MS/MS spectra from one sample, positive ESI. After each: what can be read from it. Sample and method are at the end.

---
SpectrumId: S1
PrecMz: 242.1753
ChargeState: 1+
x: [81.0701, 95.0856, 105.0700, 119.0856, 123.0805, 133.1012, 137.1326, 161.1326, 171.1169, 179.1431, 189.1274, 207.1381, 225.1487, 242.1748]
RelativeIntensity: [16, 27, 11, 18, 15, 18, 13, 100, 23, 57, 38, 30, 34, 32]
Composition C13H24NO3+; not identified further. Confidence 0.99. RT 374 s.
Annotated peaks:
81.0701: C6H9+ (loss of C7H15NO3)
95.0856: C7H11+ (loss of C6H13NO3)
105.0700: C8H9+ (loss of C5H15NO3)
119.0856: C9H11+ (loss of C4H13NO3)
123.0805: C8H11O+ (loss of C5H13NO2)
137.1326: C10H17+ (loss of C3H7NO3)
161.1326: C12H17+ (loss of CH7NO3)
171.1169: C13H15+ (loss of H9NO3)
179.1431: C12H19O+ (loss of CH5NO2)
189.1274: C13H17O+ (loss of 2 H2O + NH3)
207.1381: C13H19O2+ (loss of H2O + NH3)
225.1487: C13H21O3+ (loss of NH3)
242.1748: C13H24NO3+ (precursor)

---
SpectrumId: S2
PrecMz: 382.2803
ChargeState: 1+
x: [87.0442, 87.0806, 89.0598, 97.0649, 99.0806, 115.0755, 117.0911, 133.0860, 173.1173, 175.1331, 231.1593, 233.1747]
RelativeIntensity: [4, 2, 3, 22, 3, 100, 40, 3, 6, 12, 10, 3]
Likely formula C18H36O7 ([M+NH4]+, ion C18H40NO7+). Class: Organooxygen compounds. Confidence 0.99. RT 375 s.
Structure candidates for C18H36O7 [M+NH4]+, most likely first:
CC(O)COC(C)COC(C)COC(C)COC(C)COCC1CO1 (in silico) 0.07
CC(O)COC(C)COCC(C)OCC(C)OCC1COC(C)(C)O1 0.04
CC(=O)COCC(C)OCC(C)OCC(C)OCC(C)OCC(C)O (in silico) 0.03
not listed 0.86
Annotated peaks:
87.0442: C4H7O2+
97.0649: C6H9O+
115.0755: C6H11O2+
117.0911: C6H13O2+
173.1173: C9H17O3+
175.1331: C9H19O3+

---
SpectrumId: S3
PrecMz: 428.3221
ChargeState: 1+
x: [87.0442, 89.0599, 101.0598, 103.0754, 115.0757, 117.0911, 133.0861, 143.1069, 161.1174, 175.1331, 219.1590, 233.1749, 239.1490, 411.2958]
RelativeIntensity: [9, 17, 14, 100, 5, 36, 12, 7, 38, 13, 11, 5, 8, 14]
Likely formula C20H42O8 ([M+NH4]+, ion C20H46NO8+). Confidence 0.97. RT 378 s.
Annotated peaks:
87.0442: C4H7O2+
89.0599: C4H9O2+
101.0598: C5H9O2+
103.0754: C5H11O2+
115.0757: C6H11O2+
117.0911: C6H13O2+
143.1069: C8H15O2+
161.1174: C8H17O3+
175.1331: C9H19O3+
219.1590: C11H23O4+
233.1749: C12H25O4+ (loss of C8H21NO4)
239.1490: C10H23O6+ (loss of C10H23NO2)
411.2958: C20H43O8+ (loss of NH3)

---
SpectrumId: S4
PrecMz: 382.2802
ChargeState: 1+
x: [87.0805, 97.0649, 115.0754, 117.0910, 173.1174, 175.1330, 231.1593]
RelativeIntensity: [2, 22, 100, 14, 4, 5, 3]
Likely formula C18H36O7 ([M+NH4]+, ion C18H40NO7+). Class: Organooxygen compounds. Confidence 0.99. RT 382 s.
Structure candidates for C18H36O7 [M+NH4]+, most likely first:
CC(O)COC(C)COC(C)COC(C)COC(C)COCC1CO1 (in silico) 0.07
CC(O)COC(C)COCC(C)OCC(C)OCC1COC(C)(C)O1 0.04
CC(=O)COCC(C)OCC(C)OCC(C)OCC(C)OCC(C)O (in silico) 0.03
not listed 0.86
Annotated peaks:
97.0649: C6H9O+
115.0754: C6H11O2+
117.0910: C6H13O2+
173.1174: C9H17O3+
175.1330: C9H19O3+

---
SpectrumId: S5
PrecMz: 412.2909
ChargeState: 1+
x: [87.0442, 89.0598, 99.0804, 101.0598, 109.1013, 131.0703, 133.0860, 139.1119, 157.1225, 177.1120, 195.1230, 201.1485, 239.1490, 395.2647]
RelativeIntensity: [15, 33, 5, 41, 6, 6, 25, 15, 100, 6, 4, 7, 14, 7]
Likely formula C19H38O8 ([M+NH4]+, ion C19H42NO8+). Confidence 0.99. RT 382 s.
Annotated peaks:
87.0442: C4H7O2+
89.0598: C4H9O2+
99.0804: C6H11O+
101.0598: C5H9O2+
109.1013: C8H13+
131.0703: C6H11O3+
139.1119: C9H15O+
157.1225: C9H17O2+
177.1120: C8H17O4+
201.1485: C11H21O3+
239.1490: C10H23O6+ (loss of C9H19NO2)
395.2647: C19H39O8+ (loss of NH3)

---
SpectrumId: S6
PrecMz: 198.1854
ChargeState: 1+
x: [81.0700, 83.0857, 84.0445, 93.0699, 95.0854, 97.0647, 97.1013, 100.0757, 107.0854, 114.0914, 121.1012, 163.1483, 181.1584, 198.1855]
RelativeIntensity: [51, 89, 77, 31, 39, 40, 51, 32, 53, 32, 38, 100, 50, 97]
Composition C12H24NO+; not identified further. Confidence 1.00. RT 385 s.
Annotated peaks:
81.0700: C6H9+ (loss of C6H15NO)
83.0857: C6H11+ (loss of C6H13NO)
84.0445: C4H6NO+ (loss of C8H18)
93.0699: C7H9+ (loss of C5H15NO)
95.0854: C7H11+ (loss of C5H13NO)
97.0647: C6H9O+ (loss of C6H15N)
97.1013: C7H13+ (loss of C5H11NO)
100.0757: C5H10NO+ (loss of C7H14)
107.0854: C8H11+ (loss of C4H13NO)
114.0914: C6H12NO+ (loss of C6H12)
121.1012: C9H13+ (loss of C3H11NO)
163.1483: C12H19+ (loss of H2O + NH3)
181.1584: C12H21O+ (loss of NH3)
198.1855: C12H24NO+ (precursor)

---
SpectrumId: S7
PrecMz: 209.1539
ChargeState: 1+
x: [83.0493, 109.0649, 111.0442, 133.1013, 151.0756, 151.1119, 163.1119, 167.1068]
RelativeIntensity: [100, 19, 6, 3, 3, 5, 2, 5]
Composition C13H21O2+; not identified further. Confidence 0.99. RT 386 s.
Annotated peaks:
83.0493: C5H7O+ (loss of C8H14O)
109.0649: C7H9O+ (loss of C6H12O)
111.0442: C6H7O2+ (loss of C7H14)
151.1119: C10H15O+ (loss of C3H6O)
167.1068: C10H15O2+ (loss of C3H6)

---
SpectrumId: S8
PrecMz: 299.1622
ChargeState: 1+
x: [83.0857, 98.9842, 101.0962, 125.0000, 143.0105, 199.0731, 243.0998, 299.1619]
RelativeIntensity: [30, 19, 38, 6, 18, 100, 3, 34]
Formula C12H27O6P, ion [M+H]+. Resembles Bis(2-butoxyethyl) hydrogen phosphate (CCCCOCCOP(=O)(O)OCCOCCCC) but not peak for peak; possibly an isomer. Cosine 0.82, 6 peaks. RT 390 s.
Annotated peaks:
83.0857: C6H11+
98.9842: H4O4P+
101.0962: C6H13O+ (loss of C6H15O5P)
143.0105: C2H8O5P+ (loss of C10H20O)
199.0731: C6H16O5P+ (loss of C6H12O)
243.0998: C8H20O6P+ (loss of C4H8)
299.1619: C12H28O6P+ (precursor)

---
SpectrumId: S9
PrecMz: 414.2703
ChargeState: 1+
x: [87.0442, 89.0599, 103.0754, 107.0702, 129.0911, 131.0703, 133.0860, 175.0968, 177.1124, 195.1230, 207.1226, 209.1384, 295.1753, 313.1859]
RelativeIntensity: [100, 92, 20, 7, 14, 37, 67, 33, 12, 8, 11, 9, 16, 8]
Likely formula C18H36O9 ([M+NH4]+, ion C18H40NO9+). Confidence 0.93. RT 393 s.
Annotated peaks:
87.0442: C4H7O2+
89.0599: C4H9O2+
103.0754: C5H11O2+
107.0702: C4H11O3+
129.0911: C7H13O2+
131.0703: C6H11O3+
175.0968: C8H15O4+
177.1124: C8H17O4+
195.1230: C8H19O5+
207.1226: C9H19O5+
209.1384: C9H21O5+
295.1753: C13H27O7+ (loss of C5H13NO2)
313.1859: C13H29O8+ (loss of C5H11NO)

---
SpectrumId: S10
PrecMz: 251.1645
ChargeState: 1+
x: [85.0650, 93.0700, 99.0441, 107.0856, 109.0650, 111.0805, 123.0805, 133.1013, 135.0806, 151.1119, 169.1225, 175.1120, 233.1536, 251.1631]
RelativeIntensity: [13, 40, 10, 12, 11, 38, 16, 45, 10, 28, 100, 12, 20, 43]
Composition C15H23O3+; not identified further. Confidence 1.00. RT 394 s.
Annotated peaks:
85.0650: C5H9O+ (loss of C10H14O2)
93.0700: C7H9+ (loss of C8H14O3)
99.0441: C5H7O2+ (loss of C10H16O)
107.0856: C8H11+ (loss of C7H12O3)
109.0650: C7H9O+ (loss of C8H14O2)
111.0805: C7H11O+ (loss of C8H12O2)
123.0805: C8H11O+ (loss of C7H12O2)
135.0806: C9H11O+ (loss of C6H12O2)
151.1119: C10H15O+ (loss of C5H8O2)
169.1225: C10H17O2+ (loss of C5H6O)
175.1120: C12H15O+ (loss of C3H8O2)
233.1536: C15H21O2+ (loss of H2O)
251.1631: C15H23O3+ (precursor)

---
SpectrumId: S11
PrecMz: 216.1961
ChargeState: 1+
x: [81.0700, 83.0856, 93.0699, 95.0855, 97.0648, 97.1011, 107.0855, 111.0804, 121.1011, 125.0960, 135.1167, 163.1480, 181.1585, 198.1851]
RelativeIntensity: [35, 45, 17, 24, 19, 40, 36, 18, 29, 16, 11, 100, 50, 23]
Composition C12H26NO2+; not identified further. Confidence 1.00. RT 394 s.
Annotated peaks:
81.0700: C6H9+ (loss of C6H17NO2)
83.0856: C6H11+ (loss of C6H15NO2)
93.0699: C7H9+ (loss of C5H17NO2)
95.0855: C7H11+ (loss of C5H15NO2)
97.0648: C6H9O+ (loss of C6H17NO)
97.1011: C7H13+ (loss of C5H13NO2)
107.0855: C8H11+ (loss of C4H15NO2)
111.0804: C7H11O+ (loss of C5H15NO)
121.1011: C9H13+ (loss of C3H13NO2)
135.1167: C10H15+ (loss of C2H11NO2)
163.1480: C12H19+ (loss of 2 H2O + NH3)
181.1585: C12H21O+ (loss of H2O + NH3)
198.1851: C12H24NO+ (loss of H2O)

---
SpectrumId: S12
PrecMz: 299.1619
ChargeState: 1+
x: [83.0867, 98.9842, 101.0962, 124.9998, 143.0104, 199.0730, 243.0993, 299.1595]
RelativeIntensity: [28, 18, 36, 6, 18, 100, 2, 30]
Level 3: C12H27O6P | [M+H]+ | Bis(2-butoxyethyl) hydrogen phosphate or isomer | CCCCOCCOP(=O)(O)OCCOCCCC. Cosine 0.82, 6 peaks. RT 396 s.
Annotated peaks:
98.9842: H4O4P+
101.0962: C6H13O+ (loss of C6H15O5P)
143.0104: C2H8O5P+ (loss of C10H20O)
199.0730: C6H16O5P+ (loss of C6H12O)
243.0993: C8H20O6P+ (loss of C4H8)
299.1595: C12H28O6P+ (precursor)

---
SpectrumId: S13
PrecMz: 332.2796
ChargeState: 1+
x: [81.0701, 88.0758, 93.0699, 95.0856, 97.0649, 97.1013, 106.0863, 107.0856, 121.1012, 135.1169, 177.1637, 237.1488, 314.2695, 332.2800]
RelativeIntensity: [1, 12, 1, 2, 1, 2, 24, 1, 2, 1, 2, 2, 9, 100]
Likely formula C18H37NO4 ([M+H]+, ion C18H38NO4+). Class: Fatty Acyls. Confidence 0.97. RT 397 s.
Structure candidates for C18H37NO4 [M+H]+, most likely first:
O=C(CCCCCCCCCCCCCO)N(CCO)CCO (in silico) 0.07
CCCCCCC(O)CCCCCCC(=O)N(CCO)CCO (in silico) 0.03
not listed 0.90
Annotated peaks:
81.0701: C6H9+
88.0758: C4H10NO+
93.0699: C7H9+
95.0856: C7H11+
97.0649: C6H9O+
97.1013: C7H13+
106.0863: C4H12NO2+
107.0856: C8H11+
121.1012: C9H13+
135.1169: C10H15+ (loss of C8H23NO4)
177.1637: C13H21+ (loss of C5H17NO4)
314.2695: C18H36NO3+ (loss of H2O)
332.2800: C18H38NO4+ (precursor)

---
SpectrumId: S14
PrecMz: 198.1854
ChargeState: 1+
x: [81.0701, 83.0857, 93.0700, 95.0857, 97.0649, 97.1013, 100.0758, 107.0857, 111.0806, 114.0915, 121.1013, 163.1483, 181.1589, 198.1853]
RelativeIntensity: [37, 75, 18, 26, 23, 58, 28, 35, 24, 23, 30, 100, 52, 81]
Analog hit: 3-hydroxylauric acid | CCCCCCCCCC(O)CC(=O)O | [M+H-H2O]+ | delta -0.9840 | +HN -O. Ion formula C12H24NO+. Suggests O replaced by NH (such as acid to amide). RT 403 s.
Annotated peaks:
81.0701: C6H9+ (loss of C6H15NO)
83.0857: C6H11+ (loss of C6H13NO)
93.0700: C7H9+ (loss of C5H15NO)
95.0857: C7H11+ (loss of C5H13NO)
97.0649: C6H9O+ (loss of C6H15N)
97.1013: C7H13+ (loss of C5H11NO)
100.0758: C5H10NO+ (loss of C7H14)
107.0857: C8H11+ (loss of C4H13NO)
111.0806: C7H11O+ (loss of C5H13N)
114.0915: C6H12NO+ (loss of C6H12)
121.1013: C9H13+ (loss of C3H11NO)
163.1483: C12H19+ (loss of H2O + NH3)
181.1589: C12H21O+ (loss of NH3)
198.1853: C12H24NO+ (precursor)

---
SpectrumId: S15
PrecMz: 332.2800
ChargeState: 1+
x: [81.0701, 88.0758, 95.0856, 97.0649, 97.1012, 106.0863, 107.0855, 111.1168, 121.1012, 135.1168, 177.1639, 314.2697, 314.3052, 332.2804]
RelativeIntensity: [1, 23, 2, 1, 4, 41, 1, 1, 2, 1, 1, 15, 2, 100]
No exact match. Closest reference: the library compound, O=C(CCCCCCCCCO)N(CCO)CCO ([M+H]+ 276.2169), shifted by +56.0626 (+C4H8). So [M+H]+ of C18H37NO4. The scaffold is a hypothesis. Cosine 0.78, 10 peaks. RT 404 s.
Annotated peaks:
81.0701: C6H9+
88.0758: C4H10NO+
95.0856: C7H11+
97.0649: C6H9O+
97.1012: C7H13+
106.0863: C4H12NO2+
107.0855: C8H11+
111.1168: C8H15+
135.1168: C10H15+ (loss of C8H23NO4)
314.2697: C18H36NO3+ (loss of H2O)
332.2804: C18H38NO4+ (precursor)

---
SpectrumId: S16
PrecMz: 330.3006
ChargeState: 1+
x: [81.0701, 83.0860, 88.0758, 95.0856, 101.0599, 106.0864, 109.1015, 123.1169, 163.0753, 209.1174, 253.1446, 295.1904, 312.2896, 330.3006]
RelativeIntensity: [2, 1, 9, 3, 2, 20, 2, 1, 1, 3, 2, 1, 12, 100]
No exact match. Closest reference: Thr-C15:0, CCCCCCCCCCCCCCC(=O)NC(C(=O)O)C(C)O ([M+H]+ 344.2795), shifted by -13.9793 (+H2 -O). Ion C19H40NO3+, neutral C19H39NO3. The formula is firmer than the structure. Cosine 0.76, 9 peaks. RT 406 s.
Annotated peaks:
81.0701: C6H9+
83.0860: C6H11+
88.0758: C4H10NO+
95.0856: C7H11+
106.0864: C4H12NO2+
109.1015: C8H13+
123.1169: C9H15+
312.2896: C19H38NO2+ (loss of H2O)
330.3006: C19H40NO3+ (precursor)

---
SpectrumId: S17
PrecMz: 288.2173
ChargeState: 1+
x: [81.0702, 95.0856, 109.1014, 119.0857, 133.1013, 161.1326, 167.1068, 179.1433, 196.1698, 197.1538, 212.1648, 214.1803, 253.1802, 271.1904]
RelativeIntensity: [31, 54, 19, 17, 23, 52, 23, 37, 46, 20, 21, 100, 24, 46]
Composition C15H30NO4+; not identified further. Confidence 0.99. RT 415 s.
Annotated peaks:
81.0702: C6H9+
95.0856: C7H11+ (loss of C8H19NO4)
109.1014: C8H13+ (loss of C7H17NO4)
119.0857: C9H11+ (loss of C6H19NO4)
161.1326: C12H17+ (loss of C3H13NO4)
179.1433: C12H19O+ (loss of C3H11NO3)
196.1698: C12H22NO+ (loss of C3H8O3)
197.1538: C12H21O2+ (loss of C3H9NO2)
212.1648: C12H22NO2+ (loss of C3H8O2)
214.1803: C12H24NO2+ (loss of C3H6O2)
253.1802: C15H25O3+ (loss of H2O + NH3)
271.1904: C15H27O4+ (loss of NH3)

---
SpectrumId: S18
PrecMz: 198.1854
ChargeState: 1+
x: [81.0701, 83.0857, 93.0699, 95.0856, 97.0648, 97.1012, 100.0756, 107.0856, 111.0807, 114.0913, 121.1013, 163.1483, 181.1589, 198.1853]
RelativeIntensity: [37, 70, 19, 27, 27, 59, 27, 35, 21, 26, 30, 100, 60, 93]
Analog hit: 3-hydroxylauric acid | CCCCCCCCCC(O)CC(=O)O | [M+H-H2O]+ | delta -0.9840 | +HN -O. That gives C12H24NO+. Probably O replaced by NH (such as acid to amide); the site is not known. RT 416 s.
Annotated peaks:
81.0701: C6H9+ (loss of C6H15NO)
83.0857: C6H11+ (loss of C6H13NO)
93.0699: C7H9+ (loss of C5H15NO)
95.0856: C7H11+ (loss of C5H13NO)
97.0648: C6H9O+ (loss of C6H15N)
97.1012: C7H13+ (loss of C5H11NO)
100.0756: C5H10NO+ (loss of C7H14)
107.0856: C8H11+ (loss of C4H13NO)
111.0807: C7H11O+ (loss of C5H13N)
114.0913: C6H12NO+ (loss of C6H12)
121.1013: C9H13+ (loss of C3H11NO)
163.1483: C12H19+ (loss of H2O + NH3)
181.1589: C12H21O+ (loss of NH3)
198.1853: C12H24NO+ (precursor)

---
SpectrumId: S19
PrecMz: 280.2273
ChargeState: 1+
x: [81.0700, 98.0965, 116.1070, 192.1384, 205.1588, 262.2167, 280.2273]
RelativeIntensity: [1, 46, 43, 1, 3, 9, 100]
Likely formula C17H29NO2 ([M+H]+, ion C17H30NO2+). Class: Benzene and substituted derivatives. Confidence 0.99. RT 422 s.
Annotated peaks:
98.0965: C6H12N+ (loss of C11H18O2)
116.1070: C6H14NO+ (loss of C11H16O)
205.1588: C14H21O+ (loss of C3H9NO)
262.2167: C17H28NO+ (loss of H2O)
280.2273: C17H30NO2+ (precursor)

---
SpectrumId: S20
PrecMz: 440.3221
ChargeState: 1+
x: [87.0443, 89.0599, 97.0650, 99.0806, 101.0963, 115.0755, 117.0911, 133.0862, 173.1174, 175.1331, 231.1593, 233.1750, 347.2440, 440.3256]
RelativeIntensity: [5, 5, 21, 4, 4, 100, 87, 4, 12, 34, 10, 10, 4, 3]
Likely formula C21H42O8 ([M+NH4]+, ion C21H46NO8+). Confidence 0.97. RT 425 s.
Structure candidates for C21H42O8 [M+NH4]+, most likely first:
CC(O)COC(C)COC(C)COC(C)COC(C)COC(C)COCC1CO1 (in silico) 0.13
not listed 0.87
Annotated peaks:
87.0443: C4H7O2+
89.0599: C4H9O2+
97.0650: C6H9O+
99.0806: C6H11O+
101.0963: C6H13O+
115.0755: C6H11O2+
117.0911: C6H13O2+
173.1174: C9H17O3+
175.1331: C9H19O3+
231.1593: C12H23O4+
233.1750: C12H25O4+
347.2440: C18H35O6+ (loss of C3H11NO2)
440.3256: C21H46NO8+ (precursor)

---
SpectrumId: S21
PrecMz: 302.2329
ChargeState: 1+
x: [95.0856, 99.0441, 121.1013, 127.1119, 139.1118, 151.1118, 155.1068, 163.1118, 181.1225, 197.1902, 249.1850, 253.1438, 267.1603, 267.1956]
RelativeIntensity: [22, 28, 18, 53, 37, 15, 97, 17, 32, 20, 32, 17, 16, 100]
Likely formula C16H28O4 ([M+NH4]+, ion C16H32NO4+). Confidence 0.95. RT 426 s.
Annotated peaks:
95.0856: C7H11+
99.0441: C5H7O2+
121.1013: C9H13+ (loss of C7H19NO4)
127.1119: C8H15O+ (loss of C8H17NO3)
139.1118: C9H15O+ (loss of C7H17NO3)
151.1118: C10H15O+ (loss of C6H17NO3)
155.1068: C9H15O2+ (loss of C7H17NO2)
163.1118: C11H15O+ (loss of C5H17NO3)
197.1902: C13H25O+ (loss of C3H7NO3)
249.1850: C16H25O2+ (loss of 2 H2O + NH3)
267.1956: C16H27O3+ (loss of H2O + NH3)

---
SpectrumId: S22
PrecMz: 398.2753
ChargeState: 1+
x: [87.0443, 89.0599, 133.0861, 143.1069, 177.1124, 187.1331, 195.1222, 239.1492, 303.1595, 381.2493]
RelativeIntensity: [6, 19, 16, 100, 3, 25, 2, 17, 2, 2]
Likely formula C18H36O8 ([M+NH4]+, ion C18H40NO8+). Confidence 0.99. RT 429 s.
Annotated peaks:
87.0443: C4H7O2+
89.0599: C4H9O2+
143.1069: C8H15O2+
187.1331: C10H19O3+
239.1492: C10H23O6+ (loss of C8H17NO2)

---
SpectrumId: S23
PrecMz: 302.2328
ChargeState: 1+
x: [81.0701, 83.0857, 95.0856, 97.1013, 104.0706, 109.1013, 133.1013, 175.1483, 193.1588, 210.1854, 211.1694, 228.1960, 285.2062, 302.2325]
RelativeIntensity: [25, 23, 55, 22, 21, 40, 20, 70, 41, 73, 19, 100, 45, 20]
Composition C16H32NO4+; not identified further. Confidence 0.93. RT 432 s.
Annotated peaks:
81.0701: C6H9+
83.0857: C6H11+
95.0856: C7H11+
97.1013: C7H13+
109.1013: C8H13+ (loss of C8H19NO4)
175.1483: C13H19+ (loss of C3H13NO4)
193.1588: C13H21O+ (loss of C3H11NO3)
210.1854: C13H24NO+ (loss of C3H8O3)
211.1694: C13H23O2+ (loss of C3H9NO2)
228.1960: C13H26NO2+ (loss of C3H6O2)
285.2062: C16H29O4+ (loss of NH3)
302.2325: C16H32NO4+ (precursor)

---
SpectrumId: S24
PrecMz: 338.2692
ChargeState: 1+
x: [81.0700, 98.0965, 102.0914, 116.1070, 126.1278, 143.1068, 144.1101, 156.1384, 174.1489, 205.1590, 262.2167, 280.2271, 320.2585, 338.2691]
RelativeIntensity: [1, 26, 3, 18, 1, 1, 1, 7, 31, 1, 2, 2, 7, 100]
Likely formula C20H35NO3 ([M+H]+, ion C20H36NO3+). Confidence 0.99. RT 433 s.
Annotated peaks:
98.0965: C6H12N+
102.0914: C5H12NO+
116.1070: C6H14NO+
156.1384: C9H18NO+ (loss of C11H18O2)
174.1489: C9H20NO2+ (loss of C11H16O)
262.2167: C17H28NO+ (loss of C3H8O2)
280.2271: C17H30NO2+ (loss of C3H6O)
320.2585: C20H34NO2+ (loss of H2O)
338.2691: C20H36NO3+ (precursor)

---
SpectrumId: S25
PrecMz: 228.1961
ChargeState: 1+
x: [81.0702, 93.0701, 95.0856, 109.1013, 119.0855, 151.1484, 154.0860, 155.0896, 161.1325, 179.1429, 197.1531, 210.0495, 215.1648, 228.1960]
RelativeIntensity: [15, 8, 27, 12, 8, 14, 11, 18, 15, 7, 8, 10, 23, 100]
Composition C13H26NO2+; not identified further. Confidence 0.98. RT 437 s.
Annotated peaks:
81.0702: C6H9+ (loss of C7H17NO2)
93.0701: C7H9+ (loss of C6H17NO2)
95.0856: C7H11+ (loss of C6H15NO2)
109.1013: C8H13+ (loss of C5H13NO2)
119.0855: C9H11+ (loss of C4H15NO2)
151.1484: C11H19+ (loss of C2H7NO2)
161.1325: C12H17+ (loss of CH9NO2)
179.1429: C12H19O+ (loss of CH7NO)
197.1531: C12H21O2+ (loss of CH5N)
228.1960: C13H26NO2+ (precursor)

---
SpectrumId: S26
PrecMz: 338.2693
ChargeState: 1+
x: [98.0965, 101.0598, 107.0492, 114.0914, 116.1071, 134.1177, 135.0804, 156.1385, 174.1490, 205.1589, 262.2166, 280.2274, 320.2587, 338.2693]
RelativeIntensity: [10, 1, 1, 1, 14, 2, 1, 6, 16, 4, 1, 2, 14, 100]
Likely formula C20H35NO3 ([M+H]+, ion C20H36NO3+). Confidence 0.99. RT 439 s.
Annotated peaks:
98.0965: C6H12N+
101.0598: C5H9O2+
107.0492: C7H7O+
114.0914: C6H12NO+
116.1071: C6H14NO+
134.1177: C6H16NO2+
135.0804: C9H11O+
156.1385: C9H18NO+ (loss of C11H18O2)
174.1490: C9H20NO2+ (loss of C11H16O)
205.1589: C14H21O+ (loss of C6H15NO2)
262.2166: C17H28NO+ (loss of C3H8O2)
280.2274: C17H30NO2+ (loss of C3H6O)
320.2587: C20H34NO2+ (loss of H2O)
338.2693: C20H36NO3+ (precursor)

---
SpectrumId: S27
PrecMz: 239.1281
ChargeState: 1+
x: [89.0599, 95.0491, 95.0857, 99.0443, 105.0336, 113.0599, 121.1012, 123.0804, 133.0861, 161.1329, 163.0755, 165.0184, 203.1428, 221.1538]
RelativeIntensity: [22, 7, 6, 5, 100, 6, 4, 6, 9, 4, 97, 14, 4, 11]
Likely formula C13H18O4 ([M+H]+, ion C13H19O4+). Confidence 0.95. RT 440 s.
Annotated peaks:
89.0599: C4H9O2+ (loss of C9H10O2)
95.0491: C6H7O+ (loss of C7H12O3)
95.0857: C7H11+ (loss of C6H8O4)
99.0443: C5H7O2+ (loss of C8H12O2)
105.0336: C7H5O+ (loss of C6H14O3)
113.0599: C6H9O2+ (loss of C7H10O2)
121.1012: C9H13+ (loss of C4H6O4)
123.0804: C8H11O+ (loss of C5H8O3)
161.1329: C12H17+ (loss of CH2O4)
163.0755: C10H11O2+ (loss of C3H8O2)

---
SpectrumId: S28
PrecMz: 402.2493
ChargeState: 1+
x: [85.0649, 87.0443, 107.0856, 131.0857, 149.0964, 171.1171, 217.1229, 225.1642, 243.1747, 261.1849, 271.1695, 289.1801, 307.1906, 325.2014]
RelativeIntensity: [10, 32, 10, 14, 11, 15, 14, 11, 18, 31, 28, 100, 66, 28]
Likely formula C20H32O7 ([M+NH4]+, ion C20H36NO7+). Confidence 0.96. RT 442 s.
Annotated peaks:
85.0649: C5H9O+
87.0443: C4H7O2+
107.0856: C8H11+
131.0857: C10H11+
149.0964: C10H13O+
171.1171: C13H15+
217.1229: C14H17O2+ (loss of C6H19NO5)
225.1642: C17H21+ (loss of C3H15NO7)
243.1747: C17H23O+ (loss of C3H13NO6)
261.1849: C17H25O2+ (loss of C3H11NO5)
271.1695: C18H23O2+ (loss of C2H13NO5)
289.1801: C18H25O3+ (loss of C2H11NO4)
307.1906: C18H27O4+ (loss of C2H9NO3)
325.2014: C18H29O5+ (loss of C2H7NO2)

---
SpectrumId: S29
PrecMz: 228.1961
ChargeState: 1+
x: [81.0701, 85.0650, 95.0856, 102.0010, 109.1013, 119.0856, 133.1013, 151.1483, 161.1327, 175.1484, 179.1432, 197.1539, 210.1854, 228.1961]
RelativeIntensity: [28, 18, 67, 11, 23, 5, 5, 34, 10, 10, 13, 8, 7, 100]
Composition C13H26NO2+; not identified further. Confidence 1.00. RT 444 s.
Annotated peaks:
81.0701: C6H9+ (loss of C7H17NO2)
85.0650: C5H9O+ (loss of C8H17NO)
95.0856: C7H11+ (loss of C6H15NO2)
109.1013: C8H13+ (loss of C5H13NO2)
119.0856: C9H11+ (loss of C4H15NO2)
151.1483: C11H19+ (loss of C2H7NO2)
161.1327: C12H17+ (loss of CH9NO2)
175.1484: C13H19+ (loss of 2 H2O + NH3)
179.1432: C12H19O+ (loss of CH7NO)
197.1539: C12H21O2+ (loss of CH5N)
210.1854: C13H24NO+ (loss of H2O)
228.1961: C13H26NO2+ (precursor)

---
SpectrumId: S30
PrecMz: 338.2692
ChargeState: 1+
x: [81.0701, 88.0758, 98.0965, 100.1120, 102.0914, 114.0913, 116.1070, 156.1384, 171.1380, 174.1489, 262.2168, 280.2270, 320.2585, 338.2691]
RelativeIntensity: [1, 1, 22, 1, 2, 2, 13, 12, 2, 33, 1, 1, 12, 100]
Likely formula C20H35NO3 ([M+H]+, ion C20H36NO3+). Confidence 0.99. RT 445 s.
Annotated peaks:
98.0965: C6H12N+
102.0914: C5H12NO+
114.0913: C6H12NO+
116.1070: C6H14NO+
156.1384: C9H18NO+ (loss of C11H18O2)
171.1380: C10H19O2+ (loss of C10H17NO)
174.1489: C9H20NO2+ (loss of C11H16O)
262.2168: C17H28NO+ (loss of C3H8O2)
320.2585: C20H34NO2+ (loss of H2O)
338.2691: C20H36NO3+ (precursor)

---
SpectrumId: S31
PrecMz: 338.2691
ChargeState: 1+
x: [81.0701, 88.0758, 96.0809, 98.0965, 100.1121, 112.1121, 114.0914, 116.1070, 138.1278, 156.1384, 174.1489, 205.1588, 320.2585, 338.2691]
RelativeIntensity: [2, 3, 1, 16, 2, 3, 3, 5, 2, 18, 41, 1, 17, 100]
Likely formula C20H35NO3 ([M+H]+, ion C20H36NO3+). Confidence 0.99. RT 451 s.
Annotated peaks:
81.0701: C6H9+
88.0758: C4H10NO+
98.0965: C6H12N+
100.1121: C6H14N+
112.1121: C7H14N+
114.0914: C6H12NO+
116.1070: C6H14NO+
138.1278: C9H16N+
156.1384: C9H18NO+ (loss of C11H18O2)
174.1489: C9H20NO2+ (loss of C11H16O)
320.2585: C20H34NO2+ (loss of H2O)
338.2691: C20H36NO3+ (precursor)

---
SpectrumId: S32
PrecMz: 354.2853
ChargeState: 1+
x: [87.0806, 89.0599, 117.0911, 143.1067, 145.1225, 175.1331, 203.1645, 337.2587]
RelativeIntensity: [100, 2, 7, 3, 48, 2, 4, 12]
Likely formula C17H36O6 ([M+NH4]+, ion C17H40NO6+). Class: Organooxygen compounds. Confidence 0.98. RT 453 s.
Structure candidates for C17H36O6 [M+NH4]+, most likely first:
CCOCC(C)OCC(C)OCC(C)OCC(C)OCC(C)O 0.49
CCOC(C)COC(C)COC(C)COC(C)COC(C)CO 0.07
not listed 0.44
Annotated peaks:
87.0806: C5H11O+
117.0911: C6H13O2+
145.1225: C8H17O2+
337.2587: C17H37O6+ (loss of NH3)

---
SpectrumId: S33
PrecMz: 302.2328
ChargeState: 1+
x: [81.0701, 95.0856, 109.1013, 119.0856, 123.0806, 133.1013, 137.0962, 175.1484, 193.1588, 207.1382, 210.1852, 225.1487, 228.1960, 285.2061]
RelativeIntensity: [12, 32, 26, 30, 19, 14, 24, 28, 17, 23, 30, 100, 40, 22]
Composition C16H32NO4+; not identified further. Confidence 0.96. RT 453 s.
Annotated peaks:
81.0701: C6H9+
95.0856: C7H11+
109.1013: C8H13+ (loss of C8H19NO4)
119.0856: C9H11+ (loss of C7H21NO4)
123.0806: C8H11O+ (loss of C8H21NO3)
137.0962: C9H13O+ (loss of C7H19NO3)
175.1484: C13H19+ (loss of C3H13NO4)
193.1588: C13H21O+ (loss of C3H11NO3)
207.1382: C13H19O2+ (loss of C3H13NO2)
210.1852: C13H24NO+ (loss of C3H8O3)
225.1487: C13H21O3+ (loss of C3H11NO)
228.1960: C13H26NO2+ (loss of C3H6O2)
285.2061: C16H29O4+ (loss of NH3)

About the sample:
Source given for the study: Ocean Environmental Samples
Acquired on: Q Exactive
Study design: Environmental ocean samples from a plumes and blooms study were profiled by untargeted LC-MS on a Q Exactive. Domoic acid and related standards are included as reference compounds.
Method: Q Exactive LC-MS
Dataset: 220420 PlumesBlooms EnvMetabOrbi
MassIVE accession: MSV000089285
